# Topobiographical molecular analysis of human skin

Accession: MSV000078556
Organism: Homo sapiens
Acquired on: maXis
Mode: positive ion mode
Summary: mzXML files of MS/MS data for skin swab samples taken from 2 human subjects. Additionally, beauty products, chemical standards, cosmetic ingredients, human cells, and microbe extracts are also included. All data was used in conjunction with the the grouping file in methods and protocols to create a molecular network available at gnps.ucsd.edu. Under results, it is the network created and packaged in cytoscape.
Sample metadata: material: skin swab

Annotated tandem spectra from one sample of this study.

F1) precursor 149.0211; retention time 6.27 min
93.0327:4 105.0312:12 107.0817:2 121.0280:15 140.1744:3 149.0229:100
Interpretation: Composition C8H5O3+; not identified further. Confidence 0.91.
Peak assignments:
- m/z 93.0327 C6H5O+ (C2O2 lost)
- m/z 105.0312 C7H5O+ (CO2 lost)
- m/z 121.0280 C7H5O2+ (CO lost)
- m/z 149.0229 precursor

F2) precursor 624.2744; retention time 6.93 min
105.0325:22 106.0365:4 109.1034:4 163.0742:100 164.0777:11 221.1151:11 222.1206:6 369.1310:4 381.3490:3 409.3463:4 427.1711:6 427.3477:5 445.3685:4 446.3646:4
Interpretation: Ion C34H42NO10+, likely [M+NH4]+ of C34H38O10; structure open. Class: Benzene and substituted derivatives. Confidence 0.94.
Peak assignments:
- m/z 105.0325 C7H5O+
- m/z 163.0742 C10H11O2+
- m/z 221.1151 C13H17O3+
- m/z 369.1310 C21H21O6+
- m/z 427.1711 C24H27O7+ (C10H15NO3 lost)

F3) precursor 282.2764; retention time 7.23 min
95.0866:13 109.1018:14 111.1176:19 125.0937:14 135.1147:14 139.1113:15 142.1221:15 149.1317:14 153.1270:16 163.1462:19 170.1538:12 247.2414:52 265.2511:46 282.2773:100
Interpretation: Composition C18H36NO+; not identified further. Confidence 0.96.
Peak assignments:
- m/z 95.0866 C7H11+ (C11H25NO lost)
- m/z 109.1018 C8H13+ (C10H23NO lost)
- m/z 111.1176 C8H15+ (C10H21NO lost)
- m/z 125.0937 C8H13O+ (C10H23N lost)
- m/z 135.1147 C10H15+ (C8H21NO lost)
- m/z 139.1113 C9H15O+ (C9H21N lost)
- m/z 142.1221 C8H16NO+ (C10H20 lost)
- m/z 149.1317 C11H17+ (C7H19NO lost)
- m/z 153.1270 C10H17O+ (C8H19N lost)
- m/z 170.1538 C10H20NO+ (C8H16 lost)
- m/z 247.2414 C18H31+ (H2O + NH3 lost)
- m/z 265.2511 C18H33O+ (NH3 lost)
- m/z 282.2773 precursor
